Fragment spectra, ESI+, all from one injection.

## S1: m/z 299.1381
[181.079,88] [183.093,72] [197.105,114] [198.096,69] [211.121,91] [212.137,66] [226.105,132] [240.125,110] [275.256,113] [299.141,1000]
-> No annotation. It comes off at 3.6 min.

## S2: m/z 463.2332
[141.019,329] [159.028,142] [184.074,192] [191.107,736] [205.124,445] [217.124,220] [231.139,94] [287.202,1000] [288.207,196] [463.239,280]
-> The ion is C25H35O8+. (p = 0.97). It comes off at 6.4 min.
Assigned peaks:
141.019 C6H5O4+
159.028 C6H7O5+
191.107 C12H15O2+
231.139 C15H19O2+
287.202 C19H27O2+

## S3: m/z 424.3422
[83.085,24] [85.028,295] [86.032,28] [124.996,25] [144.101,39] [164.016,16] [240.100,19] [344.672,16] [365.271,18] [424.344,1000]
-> Lipid: CAR 18:2 (C25H45NO4, [M+H]+). It comes off at 7.9 min.
Assigned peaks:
83.085 C6H11+
85.028 C4H5O2+
424.344 C25H46NO4+ (precursor)

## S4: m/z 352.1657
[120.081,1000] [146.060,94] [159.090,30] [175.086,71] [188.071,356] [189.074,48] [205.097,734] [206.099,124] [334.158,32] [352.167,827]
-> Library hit: H-phe-trp-oh; C20H21N3O3; [M+H]+; NC(Cc1ccccc1)C(=O)NC(Cc1c[nH]c2ccccc12)C(=O)O. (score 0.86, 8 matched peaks). It comes off at 3.3 min.
Assigned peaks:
120.081 C8H10N+ phenylalanine immonium
146.060 C9H8NO+
175.086 C10H11N2O+
188.071 C11H10NO2+ from *C(Cc1c[nH]c2ccccc12)C(=O)O
205.097 C11H13N2O2+ from *NC(Cc1c[nH]c2ccccc12)C(=O)O
352.167 C20H22N3O3+ (precursor)

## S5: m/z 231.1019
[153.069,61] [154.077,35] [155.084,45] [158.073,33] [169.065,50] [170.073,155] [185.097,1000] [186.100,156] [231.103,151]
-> The ion is C14H15O3+. Likely class: Naphthalenes. (p = 1.00). It comes off at 5.7 min.
Assigned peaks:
153.069 C12H9+
169.065 C12H9O+
170.073 C12H10O+•
185.097 C13H13O+
231.103 C14H15O3+ (precursor)

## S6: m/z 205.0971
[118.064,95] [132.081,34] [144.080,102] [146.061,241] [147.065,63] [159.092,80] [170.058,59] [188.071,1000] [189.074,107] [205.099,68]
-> Neutral formula C11H12N2O2 ([M+H]+); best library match Tryptophan, SMILES NC(Cc1c[nH]c2ccccc12)C(=O)O. The spectrum does not separate it from O=C(O)CNCc1c[nH]c2ccccc12. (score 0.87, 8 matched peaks). It comes off at 0.7 min.
Assigned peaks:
132.081 C9H10N+
144.080 C10H10N+
146.061 C9H8NO+
159.092 C10H11N2+
188.071 C11H10NO2+
205.099 C11H13N2O2+ (precursor)

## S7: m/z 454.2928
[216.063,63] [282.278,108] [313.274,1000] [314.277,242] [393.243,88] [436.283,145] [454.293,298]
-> LPE 16:0, C21H44NO7P, [M+H]+; lysophosphatidylethanolamine by its class-specific fragments. It comes off at 7.8 min.
Assigned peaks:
216.063 C5H15NO6P+
313.274 C19H37O3+
436.283 C21H43NO6P+
454.293 C21H45NO7P+ (precursor)

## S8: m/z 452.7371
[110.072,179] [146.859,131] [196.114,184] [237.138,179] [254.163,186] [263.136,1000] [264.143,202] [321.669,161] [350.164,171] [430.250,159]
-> No annotation. It comes off at 3.5 min.

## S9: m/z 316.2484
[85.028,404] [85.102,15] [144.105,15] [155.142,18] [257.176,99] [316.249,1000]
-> The ion is C17H34NO4+. (p = 1.00). It comes off at 5.5 min.
Assigned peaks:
85.028 C4H5O2+
155.142 C10H19O+
316.249 C17H34NO4+ (precursor)

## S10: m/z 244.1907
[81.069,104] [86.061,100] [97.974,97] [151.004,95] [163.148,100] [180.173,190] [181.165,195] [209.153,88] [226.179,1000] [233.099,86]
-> Ion C13H26NO3+, likely [M+H]+ of C13H25NO3; structure open. (p = 0.93). It comes off at 5.1 min.
Assigned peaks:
86.061 C4H8NO+
163.148 C12H19+
209.153 C13H21O2+
226.179 C13H24NO2+
Structure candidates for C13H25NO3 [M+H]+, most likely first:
N-Undecanoylglycine, CCCCCCCCCCC(=O)NCC(=O)O 22%
none of these 78%

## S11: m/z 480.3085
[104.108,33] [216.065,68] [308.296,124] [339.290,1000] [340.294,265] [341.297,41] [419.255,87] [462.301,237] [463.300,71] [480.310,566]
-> Level 3: LPE 18:1 | C23H46NO7P | [M+H]+. It comes off at 8.0 min.
Assigned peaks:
339.290 C21H39O3+
419.255 C21H40O6P+
480.310 C23H47NO7P+ (precursor)

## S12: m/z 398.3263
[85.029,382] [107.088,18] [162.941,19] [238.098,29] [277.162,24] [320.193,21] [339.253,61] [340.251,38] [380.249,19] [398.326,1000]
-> Lipid: CAR 16:1 (C23H43NO4, [M+H]+). It comes off at 7.6 min.
Assigned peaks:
85.029 C4H5O2+
339.253 C20H35O4+
398.326 C23H44NO4+ (precursor)

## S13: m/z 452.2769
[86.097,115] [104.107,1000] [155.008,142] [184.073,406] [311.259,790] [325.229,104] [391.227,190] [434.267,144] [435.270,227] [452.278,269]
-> The ion is C21H43NO7P+. Likely class: Glycerophospholipids. (p = 0.98). It comes off at 7.2 min.
Assigned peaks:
86.097 C5H12N+
104.107 C5H14NO+
184.073 C5H15NO4P+
311.259 C19H35O3+
434.267 C21H41NO6P+
452.278 C21H43NO7P+ (precursor)

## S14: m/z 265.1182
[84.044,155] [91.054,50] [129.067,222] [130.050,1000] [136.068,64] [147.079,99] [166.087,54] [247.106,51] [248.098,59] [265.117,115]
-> C13H16N2O4, seen as [M+H]+; assigned to Phenylacetylglutamine, NC(=O)CCC(NC(=O)Cc1ccccc1)C(=O)O. (p = 0.91). It comes off at 2.5 min.
Assigned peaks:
84.044 C4H6NO+
91.054 C7H7+ benzyl/tropylium
130.050 C5H8NO3+ from *C(CCC(N)=O)C(=O)O
166.087 C9H12NO2+
265.117 C13H17N2O4+ (precursor)
Structure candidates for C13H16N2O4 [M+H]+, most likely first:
Phenylacetylglutamine, NC(=O)CCC(NC(=O)Cc1ccccc1)C(=O)O 91%
none of these 9%

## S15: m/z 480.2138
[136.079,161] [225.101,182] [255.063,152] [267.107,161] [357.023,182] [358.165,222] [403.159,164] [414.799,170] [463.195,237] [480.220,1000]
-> No annotation. It comes off at 3.2 min.

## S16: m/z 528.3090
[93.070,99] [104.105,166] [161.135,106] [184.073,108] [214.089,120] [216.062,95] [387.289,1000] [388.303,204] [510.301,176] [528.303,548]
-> Precursor ion composition C27H47NO7P+; no structure assigned. It comes off at 7.7 min.
Assigned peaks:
93.070 C7H9+
184.073 C5H15NO4P+
216.062 C5H15NO6P+
387.289 C25H39O3+
528.303 C27H47NO7P+ (precursor)

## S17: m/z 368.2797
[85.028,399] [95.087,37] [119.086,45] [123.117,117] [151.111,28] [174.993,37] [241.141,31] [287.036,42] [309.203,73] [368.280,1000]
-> The ion is C21H38NO4+. (p = 0.95). It comes off at 6.4 min.
Assigned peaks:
85.028 C4H5O2+
119.086 C9H11+
123.117 C9H15+
151.111 C10H15O+
368.280 C21H38NO4+ (precursor)

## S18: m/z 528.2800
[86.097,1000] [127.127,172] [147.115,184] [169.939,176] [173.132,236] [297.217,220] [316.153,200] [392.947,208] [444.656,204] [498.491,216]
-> Not annotated. It comes off at 3.9 min.

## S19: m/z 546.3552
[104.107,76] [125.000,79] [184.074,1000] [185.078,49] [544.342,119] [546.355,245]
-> lysophosphatidylcholine; LPC 20:3; C28H52NO7P; [M+H]+. It comes off at 7.8 min.
Assigned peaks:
104.107 C5H14NO+
125.000 C2H6O4P+
184.074 C5H15NO4P+
546.355 C28H53NO7P+ (precursor)

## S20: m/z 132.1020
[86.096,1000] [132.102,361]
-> Ion C6H14NO2+, likely [M+H]+ of C6H13NO2; structure open. (p = 0.99). It comes off at 0.3 min.
Assigned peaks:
86.096 C5H12N+
132.102 C6H14NO2+ (precursor)
Structure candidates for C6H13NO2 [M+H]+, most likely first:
2-(propylamino)propanoic acid, CCCNC(C)C(=O)O 10%
Leucine, CC(C)CC(N)C(=O)O 9%
none of these 81%

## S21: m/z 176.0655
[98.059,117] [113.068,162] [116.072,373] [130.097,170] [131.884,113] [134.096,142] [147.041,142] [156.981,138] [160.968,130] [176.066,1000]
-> No confident match or formula. It comes off at 0.5 min.

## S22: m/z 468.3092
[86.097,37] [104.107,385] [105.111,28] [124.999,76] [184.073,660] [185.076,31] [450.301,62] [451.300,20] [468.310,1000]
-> lysophosphatidylcholine; LPC 14:0; C22H46NO7P; [M+H]+. It comes off at 7.0 min.
Assigned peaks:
86.097 C5H12N+
104.107 C5H14NO+
124.999 C2H6O4P+
184.073 C5H15NO4P+
468.310 C22H47NO7P+ (precursor)

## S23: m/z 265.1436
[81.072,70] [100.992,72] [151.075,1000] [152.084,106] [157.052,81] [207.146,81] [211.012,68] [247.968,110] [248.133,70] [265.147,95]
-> Ion C15H21O4+, likely [M+H]+ of C15H20O4; structure open. (p = 0.95). It comes off at 5.0 min.
Assigned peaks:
151.075 C9H11O2+
152.084 C9H12O2+•
Structure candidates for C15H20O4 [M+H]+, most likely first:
Gamma-CEHC, Cc1c(O)cc2c(c1C)OC(C)(CCC(=O)O)CC2 30%
Cc1cc(O)c(C)c2c1OC(C)(CCC(=O)O)CC2 26%
Cc1cc2c(c(C)c1O)CCC(C)(CCC(=O)O)O2 6%
none of these 38%

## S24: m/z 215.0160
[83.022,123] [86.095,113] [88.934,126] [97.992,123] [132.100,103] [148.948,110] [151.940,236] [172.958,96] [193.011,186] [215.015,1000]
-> Unassigned. It comes off at 0.5 min.

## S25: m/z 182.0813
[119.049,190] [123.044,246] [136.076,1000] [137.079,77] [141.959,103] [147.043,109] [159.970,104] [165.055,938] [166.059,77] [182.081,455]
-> Putatively Tyrosine (C9H11NO3, [M+H]+): NC(Cc1ccc(O)cc1)C(=O)O. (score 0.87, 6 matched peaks). It comes off at 0.5 min.
Assigned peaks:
119.049 C8H7O+
123.044 C7H7O2+
136.076 C8H10NO+
147.043 C9H7O2+
165.055 C9H9O3+
182.081 C9H12NO3+ (precursor)

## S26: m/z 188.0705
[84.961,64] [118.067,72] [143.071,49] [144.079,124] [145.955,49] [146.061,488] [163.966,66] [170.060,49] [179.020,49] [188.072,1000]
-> The ion is C11H10NO2+. (p = 1.00). It comes off at 0.6 min.
Assigned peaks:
146.061 C9H8NO+
170.060 C11H8NO+
188.072 C11H10NO2+ (precursor)

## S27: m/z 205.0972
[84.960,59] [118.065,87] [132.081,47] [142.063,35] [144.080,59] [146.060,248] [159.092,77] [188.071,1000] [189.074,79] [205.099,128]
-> Level 2: Tryptophan | C11H12N2O2 | [M+H]+ | NC(Cc1c[nH]c2ccccc12)C(=O)O Alternative with the same formula: O=C(O)CNCc1c[nH]c2ccccc12. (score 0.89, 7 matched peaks). It comes off at 1.6 min.
Assigned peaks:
118.065 C8H8N+
132.081 C9H10N+
144.080 C10H10N+
146.060 C9H8NO+
159.092 C10H11N2+
188.071 C11H10NO2+
205.099 C11H13N2O2+ (precursor)

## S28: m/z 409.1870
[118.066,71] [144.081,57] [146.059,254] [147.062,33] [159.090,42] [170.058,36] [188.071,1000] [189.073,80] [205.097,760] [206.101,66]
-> The ion is C22H25N4O4+. (p = 0.99). It comes off at 2.1 min.
Assigned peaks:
144.081 C10H10N+
146.059 C9H8NO+
188.071 C11H10NO2+
205.097 C11H13N2O2+

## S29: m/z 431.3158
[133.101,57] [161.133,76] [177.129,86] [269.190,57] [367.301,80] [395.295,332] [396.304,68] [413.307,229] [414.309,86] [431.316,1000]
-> CC(CCCC(C)C1CCC2C3C(O)CC4=CC(=O)CCC4(C)C3CCC12C)C(=O)O or a close isomer (C27H42O4, [M+H]+). (p = 0.91). It comes off at 7.8 min.
Assigned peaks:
133.101 C10H13+
161.133 C12H17+
269.190 C19H25O+
367.301 C26H39O+
395.295 C27H39O2+
431.316 C27H43O4+ (precursor)
Structure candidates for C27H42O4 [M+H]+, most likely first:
CC(CCCC(C)C1CCC2C3C(O)CC4=CC(=O)CCC4(C)C3CCC12C)C(=O)O 47%
none of these 53%

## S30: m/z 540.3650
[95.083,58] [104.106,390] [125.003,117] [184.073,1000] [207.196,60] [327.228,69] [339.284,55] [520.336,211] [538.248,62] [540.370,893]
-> Unknown. It comes off at 6.5 min.

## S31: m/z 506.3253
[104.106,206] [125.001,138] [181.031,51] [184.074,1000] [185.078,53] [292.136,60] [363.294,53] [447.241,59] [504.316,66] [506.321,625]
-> Level 3: LPC 17:2 | C25H48NO7P | [M+H]+. It comes off at 7.2 min.
Assigned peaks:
184.074 C5H15NO4P+

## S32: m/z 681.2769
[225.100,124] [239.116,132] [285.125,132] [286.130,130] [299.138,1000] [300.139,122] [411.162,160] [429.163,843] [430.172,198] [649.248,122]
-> Unknown. It comes off at 5.6 min.

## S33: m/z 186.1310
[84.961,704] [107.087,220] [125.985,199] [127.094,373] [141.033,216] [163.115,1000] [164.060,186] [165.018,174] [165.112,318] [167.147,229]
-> No annotation. It comes off at 4.9 min.

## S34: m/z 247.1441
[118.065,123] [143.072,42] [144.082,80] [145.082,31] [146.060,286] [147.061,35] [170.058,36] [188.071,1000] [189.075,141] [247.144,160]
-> The ion is C14H19N2O2+. Likely class: Carboxylic acids and derivatives. (p = 1.00). It comes off at 2.3 min.
Assigned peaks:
118.065 C8H8N+
146.060 C9H8NO+
188.071 C11H10NO2+
247.144 C14H19N2O2+ (precursor)

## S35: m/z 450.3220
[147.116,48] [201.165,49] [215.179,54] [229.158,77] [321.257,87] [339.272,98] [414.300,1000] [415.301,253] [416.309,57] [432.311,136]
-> Glycoursodeoxycholic acid, CC(CCC(=O)NCC(=O)O)C1CCC2C3C(O)CC4CC(O)CCC4(C)C3CCC12C or a close isomer (C26H43NO5, [M+H]+). (p = 0.95). It comes off at 6.3 min.
Assigned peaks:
147.116 C11H15+
215.179 C16H23+
229.158 C16H21O+
321.257 C24H33+
414.300 C26H40NO3+
432.311 C26H42NO4+

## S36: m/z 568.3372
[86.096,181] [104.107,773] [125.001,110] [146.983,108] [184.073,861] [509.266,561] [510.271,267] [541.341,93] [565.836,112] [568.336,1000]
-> The ion is C28H52NNaO7P+. Likely class: Glycerophospholipids. (p = 0.92). It comes off at 7.9 min.
Assigned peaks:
86.096 C5H12N+
104.107 C5H14NO+
568.336 C28H52NNaO7P+ (precursor)

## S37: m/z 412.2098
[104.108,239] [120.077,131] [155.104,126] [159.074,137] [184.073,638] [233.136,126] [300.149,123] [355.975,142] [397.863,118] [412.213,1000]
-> Unknown. It comes off at 3.1 min.

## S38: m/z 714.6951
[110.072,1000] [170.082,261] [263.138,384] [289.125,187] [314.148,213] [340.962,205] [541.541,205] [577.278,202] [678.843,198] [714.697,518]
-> No annotation. It comes off at 3.8 min.

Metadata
Source: Homo sapiens
Acquired on: maXis 4G
Preparation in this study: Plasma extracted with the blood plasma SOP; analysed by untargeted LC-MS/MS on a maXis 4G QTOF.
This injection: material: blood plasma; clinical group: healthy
Project: Nobel twin study blood plasma
